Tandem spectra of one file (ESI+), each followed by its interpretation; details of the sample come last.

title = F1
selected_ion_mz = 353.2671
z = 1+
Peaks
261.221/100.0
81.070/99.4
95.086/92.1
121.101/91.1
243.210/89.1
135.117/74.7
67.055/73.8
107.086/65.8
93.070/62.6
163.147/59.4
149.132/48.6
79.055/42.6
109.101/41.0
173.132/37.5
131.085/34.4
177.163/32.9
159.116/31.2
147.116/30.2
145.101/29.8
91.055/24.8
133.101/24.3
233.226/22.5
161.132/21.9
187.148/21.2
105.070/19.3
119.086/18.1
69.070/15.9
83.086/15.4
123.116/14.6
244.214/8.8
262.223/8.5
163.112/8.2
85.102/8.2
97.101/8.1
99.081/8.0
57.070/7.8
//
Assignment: [M+H]+ of MG 18:3, C21H36O4. Eluted at 10.3 min.
Annotated peaks: m/z 261.221 C18H29O+; m/z 243.210 C18H27+; m/z 233.226 C17H29+; m/z 187.148 C14H19+; m/z 177.163 C13H21+; m/z 173.132 C13H17+; m/z 163.147 C12H19+; m/z 163.112 C11H15O+; m/z 161.132 C12H17+; m/z 159.116 C12H15+; m/z 149.132 C11H17+; m/z 147.116 C11H15+; m/z 145.101 C11H13+; m/z 135.117 C10H15+; m/z 133.101 C10H13+; m/z 131.085 C10H11+; m/z 123.116 C9H15+; m/z 121.101 C9H13+; m/z 119.086 C9H11+; m/z 109.101 C8H13+; m/z 107.086 C8H11+; m/z 105.070 C8H9+; m/z 99.081 C6H11O+; m/z 97.101 C7H13+; m/z 95.086 C7H11+; m/z 93.070 C7H9+; m/z 91.055 C7H7+; m/z 85.102 C6H13+; m/z 83.086 C6H11+; m/z 81.070 C6H9+; m/z 79.055 C6H7+; m/z 69.070 C5H9+; m/z 67.055 C5H7+; m/z 57.070 C4H9+

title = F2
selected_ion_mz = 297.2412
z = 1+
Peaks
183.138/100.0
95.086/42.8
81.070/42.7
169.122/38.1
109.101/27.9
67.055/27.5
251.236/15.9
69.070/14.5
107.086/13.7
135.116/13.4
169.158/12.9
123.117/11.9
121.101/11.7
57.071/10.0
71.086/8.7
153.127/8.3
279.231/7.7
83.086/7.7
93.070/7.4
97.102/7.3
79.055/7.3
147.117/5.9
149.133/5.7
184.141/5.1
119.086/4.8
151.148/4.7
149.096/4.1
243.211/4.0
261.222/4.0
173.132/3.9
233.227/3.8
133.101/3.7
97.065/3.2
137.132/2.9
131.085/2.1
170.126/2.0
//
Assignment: Ion formula C18H33O3+; adduct and structure open. Eluted at 10.3 min.
Annotated peaks: m/z 279.231 C18H31O2+; m/z 251.236 C17H31O+; m/z 243.211 C18H27+; m/z 183.138 C11H19O2+; m/z 169.158 C11H21O+; m/z 169.122 C10H17O2+; m/z 153.127 C10H17O+; m/z 151.148 C11H19+; m/z 149.133 C11H17+; m/z 149.096 C10H13O+; m/z 147.117 C11H15+; m/z 135.116 C10H15+; m/z 123.117 C9H15+; m/z 121.101 C9H13+; m/z 119.086 C9H11+; m/z 109.101 C8H13+; m/z 107.086 C8H11+; m/z 97.102 C7H13+; m/z 95.086 C7H11+; m/z 93.070 C7H9+; m/z 83.086 C6H11+; m/z 81.070 C6H9+; m/z 79.055 C6H7+; m/z 71.086 C5H11+; m/z 69.070 C5H9+; m/z 67.055 C5H7+; m/z 57.071 C4H9+

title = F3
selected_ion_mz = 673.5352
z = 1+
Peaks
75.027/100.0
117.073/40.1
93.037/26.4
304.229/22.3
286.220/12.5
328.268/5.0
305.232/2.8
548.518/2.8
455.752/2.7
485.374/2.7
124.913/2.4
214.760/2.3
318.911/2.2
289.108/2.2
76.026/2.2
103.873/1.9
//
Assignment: Not annotated. Eluted at 10.3 min.

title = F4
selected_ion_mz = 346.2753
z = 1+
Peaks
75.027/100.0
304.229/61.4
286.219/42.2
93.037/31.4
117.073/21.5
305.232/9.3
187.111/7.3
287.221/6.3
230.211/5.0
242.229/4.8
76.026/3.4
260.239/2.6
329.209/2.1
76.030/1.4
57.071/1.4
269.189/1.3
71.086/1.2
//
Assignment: Unassigned. Eluted at 10.4 min.

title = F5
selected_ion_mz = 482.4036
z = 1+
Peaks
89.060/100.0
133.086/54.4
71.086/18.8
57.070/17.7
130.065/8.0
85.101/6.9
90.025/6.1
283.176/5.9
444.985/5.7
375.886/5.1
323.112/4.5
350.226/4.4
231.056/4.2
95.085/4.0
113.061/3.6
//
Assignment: Likely formula C25H52O7 ([M+NH4]+, ion C25H56NO7+). Class: Organooxygen compounds. Eluted at 10.4 min.
Annotated peaks: m/z 85.101 C6H13+; m/z 71.086 C5H11+; m/z 57.070 C4H9+
Chance of each structure for C25H52O7 [M+NH4]+: 30% CCCCCCCCCCCCCOCCOCCOCCOCCOCCOCCO; 11% CC(C)CCCCCCCCCCOCCOCCOCCOCCOCCOCCO; 59% none of these

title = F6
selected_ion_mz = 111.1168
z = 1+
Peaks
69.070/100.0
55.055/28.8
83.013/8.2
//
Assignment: Ion formula C8H15+; adduct and structure open. Eluted at 10.5 min.
Annotated peaks: m/z 69.070 C5H9+; m/z 55.055 C4H7+

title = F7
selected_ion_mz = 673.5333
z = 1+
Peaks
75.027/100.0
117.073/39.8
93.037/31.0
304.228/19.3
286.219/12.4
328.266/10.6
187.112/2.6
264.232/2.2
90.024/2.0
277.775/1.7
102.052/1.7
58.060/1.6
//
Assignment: Unknown. Eluted at 10.5 min.

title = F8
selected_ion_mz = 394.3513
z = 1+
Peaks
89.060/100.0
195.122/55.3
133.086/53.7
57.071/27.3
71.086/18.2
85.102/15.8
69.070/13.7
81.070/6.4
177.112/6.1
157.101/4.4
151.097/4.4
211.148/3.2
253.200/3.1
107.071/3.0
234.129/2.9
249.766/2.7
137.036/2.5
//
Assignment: Likely formula C21H44O5 ([M+NH4]+, ion C21H48NO5+). Class: Organooxygen compounds. Eluted at 10.5 min.
Annotated peaks: m/z 195.122 C8H19O5+; m/z 151.097 C6H15O4+; m/z 85.102 C6H13+; m/z 81.070 C6H9+; m/z 71.086 C5H11+; m/z 69.070 C5H9+; m/z 57.071 C4H9+
Chance of each structure for C21H44O5 [M+NH4]+: 30% 2-[2-[2-(2-tridecoxyethoxy)ethoxy]ethoxy]ethanol, CCCCCCCCCCCCCOCCOCCOCCOCCO; 5% 2-[2-[2-[2-(11-methyldodecoxy)ethoxy]ethoxy]ethoxy]ethanol, CC(C)CCCCCCCCCCOCCOCCOCCOCCO; 65% none of these

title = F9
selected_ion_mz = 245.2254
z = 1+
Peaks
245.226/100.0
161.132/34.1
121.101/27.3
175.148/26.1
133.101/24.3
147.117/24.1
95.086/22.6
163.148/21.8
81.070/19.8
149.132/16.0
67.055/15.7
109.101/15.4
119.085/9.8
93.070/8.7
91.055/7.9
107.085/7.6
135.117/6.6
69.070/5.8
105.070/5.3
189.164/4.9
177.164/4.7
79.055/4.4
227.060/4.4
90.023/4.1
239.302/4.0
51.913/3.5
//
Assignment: Ion formula C18H29+; adduct and structure open. Eluted at 10.6 min.
Annotated peaks: m/z 245.226 C18H29+ (precursor); m/z 189.164 C14H21+; m/z 177.164 C13H21+; m/z 175.148 C13H19+; m/z 163.148 C12H19+; m/z 161.132 C12H17+; m/z 149.132 C11H17+; m/z 147.117 C11H15+; m/z 135.117 C10H15+; m/z 133.101 C10H13+; m/z 121.101 C9H13+; m/z 119.085 C9H11+; m/z 109.101 C8H13+; m/z 107.085 C8H11+; m/z 105.070 C8H9+; m/z 95.086 C7H11+; m/z 93.070 C7H9+; m/z 91.055 C7H7+; m/z 81.070 C6H9+; m/z 79.055 C6H7+; m/z 69.070 C5H9+; m/z 67.055 C5H7+
Chance of each structure for C18H30O [M+H-H2O]+: 44% octadeca-7,9,12,15-tetraen-6-ol, CCC=CCC=CCC=CC=CC(O)CCCCC; 6% octadeca-3,6,10,12-tetraen-9-ol, CCC=CCC=CCC(O)C=CC=CCCCCC; 4% octadeca-4,6,9,12-tetraen-3-ol, CCCCCC=CCC=CCC=CC=CC(O)CC; 46% none of these

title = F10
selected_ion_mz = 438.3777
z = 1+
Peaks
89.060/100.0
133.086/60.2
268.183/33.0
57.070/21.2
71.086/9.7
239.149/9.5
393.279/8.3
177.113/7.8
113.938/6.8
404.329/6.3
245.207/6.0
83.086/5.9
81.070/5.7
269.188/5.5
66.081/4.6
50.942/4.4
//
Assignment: Likely formula C23H48O6 ([M+NH4]+, ion C23H52NO6+). Class: Organooxygen compounds. Eluted at 10.6 min.
Annotated peaks: m/z 239.149 C10H23O6+; m/z 81.070 C6H9+; m/z 71.086 C5H11+; m/z 57.070 C4H9+
Chance of each structure for C23H48O6 [M+NH4]+: 28% 2-[2-[2-[2-(2-tridecoxyethoxy)ethoxy]ethoxy]ethoxy]ethanol, CCCCCCCCCCCCCOCCOCCOCCOCCOCCO; 72% none of these

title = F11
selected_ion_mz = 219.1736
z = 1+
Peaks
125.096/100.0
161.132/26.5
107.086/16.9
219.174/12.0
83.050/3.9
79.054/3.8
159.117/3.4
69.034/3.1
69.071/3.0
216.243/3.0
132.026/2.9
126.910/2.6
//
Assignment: Ion formula C15H23O+; adduct and structure open. Eluted at 10.6 min.
Annotated peaks: m/z 219.174 C15H23O+ (precursor); m/z 161.132 C12H17+; m/z 125.096 C8H13O+; m/z 107.086 C8H11+

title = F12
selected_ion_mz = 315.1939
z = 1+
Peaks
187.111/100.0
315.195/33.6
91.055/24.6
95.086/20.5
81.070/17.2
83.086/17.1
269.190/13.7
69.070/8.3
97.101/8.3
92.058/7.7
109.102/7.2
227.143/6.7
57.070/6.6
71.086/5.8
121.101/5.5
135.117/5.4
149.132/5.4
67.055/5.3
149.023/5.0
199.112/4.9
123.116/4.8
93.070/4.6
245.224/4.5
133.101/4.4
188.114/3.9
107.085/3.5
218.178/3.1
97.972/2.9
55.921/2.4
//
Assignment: Ion formula C20H27O3+; adduct and structure open. Class: Prenol lipids. Eluted at 10.6 min.
Annotated peaks: m/z 315.195 C20H27O3+ (precursor); m/z 269.190 C19H25O+; m/z 227.143 C16H19O+; m/z 199.112 C14H15O+; m/z 187.111 C13H15O+; m/z 149.132 C11H17+; m/z 149.023 C8H5O3+; m/z 135.117 C10H15+; m/z 133.101 C10H13+; m/z 123.116 C9H15+; m/z 121.101 C9H13+; m/z 109.102 C8H13+; m/z 97.101 C7H13+; m/z 95.086 C7H11+; m/z 93.070 C7H9+; m/z 91.055 C7H7+; m/z 83.086 C6H11+; m/z 81.070 C6H9+; m/z 71.086 C5H11+; m/z 69.070 C5H9+; m/z 67.055 C5H7+; m/z 57.070 C4H9+

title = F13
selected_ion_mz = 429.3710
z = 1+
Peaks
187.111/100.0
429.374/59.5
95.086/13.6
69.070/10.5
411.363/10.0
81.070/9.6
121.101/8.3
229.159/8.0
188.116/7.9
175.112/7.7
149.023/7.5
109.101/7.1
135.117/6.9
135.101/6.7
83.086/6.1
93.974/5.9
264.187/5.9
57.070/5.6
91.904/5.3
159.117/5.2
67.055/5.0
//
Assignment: Ion formula C29H49O2+; adduct and structure open. Eluted at 10.7 min.
Annotated peaks: m/z 429.374 C29H49O2+ (precursor); m/z 411.363 C29H47O+; m/z 229.159 C16H21O+; m/z 187.111 C13H15O+; m/z 175.112 C12H15O+; m/z 159.117 C12H15+; m/z 135.117 C10H15+; m/z 121.101 C9H13+; m/z 109.101 C8H13+; m/z 95.086 C7H11+; m/z 83.086 C6H11+; m/z 81.070 C6H9+; m/z 69.070 C5H9+; m/z 67.055 C5H7+; m/z 57.070 C4H9+

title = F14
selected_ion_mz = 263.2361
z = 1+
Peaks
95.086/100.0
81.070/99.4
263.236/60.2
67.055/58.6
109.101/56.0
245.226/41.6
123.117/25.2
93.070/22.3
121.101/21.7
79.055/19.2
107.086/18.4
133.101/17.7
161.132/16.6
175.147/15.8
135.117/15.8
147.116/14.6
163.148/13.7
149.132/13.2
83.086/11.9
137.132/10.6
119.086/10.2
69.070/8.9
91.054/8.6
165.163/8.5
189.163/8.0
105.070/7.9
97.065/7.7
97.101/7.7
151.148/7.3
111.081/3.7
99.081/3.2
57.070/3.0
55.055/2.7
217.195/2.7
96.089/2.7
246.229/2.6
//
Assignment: Ion formula C18H31O+; adduct and structure open. Class: Fatty Acyls. Eluted at 10.7 min.
Annotated peaks: m/z 263.236 C18H31O+ (precursor); m/z 245.226 C18H29+; m/z 189.163 C14H21+; m/z 175.147 C13H19+; m/z 165.163 C12H21+; m/z 163.148 C12H19+; m/z 161.132 C12H17+; m/z 151.148 C11H19+; m/z 149.132 C11H17+; m/z 147.116 C11H15+; m/z 137.132 C10H17+; m/z 135.117 C10H15+; m/z 133.101 C10H13+; m/z 123.117 C9H15+; m/z 121.101 C9H13+; m/z 119.086 C9H11+; m/z 109.101 C8H13+; m/z 107.086 C8H11+; m/z 105.070 C8H9+; m/z 97.101 C7H13+; m/z 97.065 C6H9O+; m/z 95.086 C7H11+; m/z 93.070 C7H9+; m/z 91.054 C7H7+; m/z 83.086 C6H11+; m/z 81.070 C6H9+; m/z 79.055 C6H7+; m/z 69.070 C5H9+; m/z 67.055 C5H7+

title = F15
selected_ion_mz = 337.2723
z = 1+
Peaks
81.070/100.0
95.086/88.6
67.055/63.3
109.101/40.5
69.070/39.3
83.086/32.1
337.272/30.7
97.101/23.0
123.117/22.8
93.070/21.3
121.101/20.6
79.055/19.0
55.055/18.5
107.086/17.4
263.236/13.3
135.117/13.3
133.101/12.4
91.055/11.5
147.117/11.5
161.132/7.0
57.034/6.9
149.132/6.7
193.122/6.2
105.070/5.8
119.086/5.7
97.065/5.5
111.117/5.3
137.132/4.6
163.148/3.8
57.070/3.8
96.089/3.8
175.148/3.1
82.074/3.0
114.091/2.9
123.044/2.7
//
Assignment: Ion formula C21H37O3+; adduct and structure open. Eluted at 10.7 min.
Annotated peaks: m/z 337.272 C21H37O3+ (precursor); m/z 263.236 C18H31O+; m/z 193.122 C12H17O2+; m/z 161.132 C12H17+; m/z 149.132 C11H17+; m/z 147.117 C11H15+; m/z 137.132 C10H17+; m/z 135.117 C10H15+; m/z 133.101 C10H13+; m/z 123.117 C9H15+; m/z 121.101 C9H13+; m/z 119.086 C9H11+; m/z 111.117 C8H15+; m/z 109.101 C8H13+; m/z 107.086 C8H11+; m/z 105.070 C8H9+; m/z 97.101 C7H13+; m/z 97.065 C6H9O+; m/z 95.086 C7H11+; m/z 93.070 C7H9+; m/z 91.055 C7H7+; m/z 83.086 C6H11+; m/z 81.070 C6H9+; m/z 79.055 C6H7+; m/z 69.070 C5H9+; m/z 67.055 C5H7+; m/z 57.034 C3H5O+; m/z 55.055 C4H7+

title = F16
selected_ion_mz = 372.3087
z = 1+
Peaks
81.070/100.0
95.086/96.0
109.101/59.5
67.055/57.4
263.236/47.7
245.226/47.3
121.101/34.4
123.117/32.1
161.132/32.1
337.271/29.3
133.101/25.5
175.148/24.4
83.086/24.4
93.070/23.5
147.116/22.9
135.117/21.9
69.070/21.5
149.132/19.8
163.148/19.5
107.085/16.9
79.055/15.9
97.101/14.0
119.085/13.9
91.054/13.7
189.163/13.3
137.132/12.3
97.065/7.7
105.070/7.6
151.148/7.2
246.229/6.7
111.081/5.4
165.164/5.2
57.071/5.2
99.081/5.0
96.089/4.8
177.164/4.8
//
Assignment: C21H38O4, seen as [M+NH4]+: MG 18:2. (monoacylglycerol). Eluted at 10.7 min.
Annotated peaks: m/z 263.236 C18H31O+; m/z 245.226 C18H29+; m/z 189.163 C14H21+; m/z 177.164 C13H21+; m/z 175.148 C13H19+; m/z 165.164 C12H21+; m/z 163.148 C12H19+; m/z 161.132 C12H17+; m/z 151.148 C11H19+; m/z 149.132 C11H17+; m/z 147.116 C11H15+; m/z 137.132 C10H17+; m/z 135.117 C10H15+; m/z 133.101 C10H13+; m/z 123.117 C9H15+; m/z 121.101 C9H13+; m/z 119.085 C9H11+; m/z 111.081 C7H11O+; m/z 109.101 C8H13+; m/z 107.085 C8H11+; m/z 105.070 C8H9+; m/z 99.081 C6H11O+; m/z 97.101 C7H13+; m/z 97.065 C6H9O+; m/z 95.086 C7H11+; m/z 93.070 C7H9+; m/z 91.054 C7H7+; m/z 83.086 C6H11+; m/z 81.070 C6H9+; m/z 79.055 C6H7+

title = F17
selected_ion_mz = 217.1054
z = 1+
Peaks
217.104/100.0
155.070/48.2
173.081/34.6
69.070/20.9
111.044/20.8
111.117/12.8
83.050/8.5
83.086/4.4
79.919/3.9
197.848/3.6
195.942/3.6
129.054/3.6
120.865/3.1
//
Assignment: Not annotated. Eluted at 10.7 min.

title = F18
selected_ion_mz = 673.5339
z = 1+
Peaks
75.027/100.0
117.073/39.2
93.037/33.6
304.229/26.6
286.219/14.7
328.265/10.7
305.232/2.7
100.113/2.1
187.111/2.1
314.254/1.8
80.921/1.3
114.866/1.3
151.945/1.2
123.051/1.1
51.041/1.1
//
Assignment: No confident match or formula. Eluted at 10.8 min.

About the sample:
Listed for the study as a whole: Bacteria, Fungi
Acquired on: Q Exactive Plus
Material: building material coupon swab
Setting: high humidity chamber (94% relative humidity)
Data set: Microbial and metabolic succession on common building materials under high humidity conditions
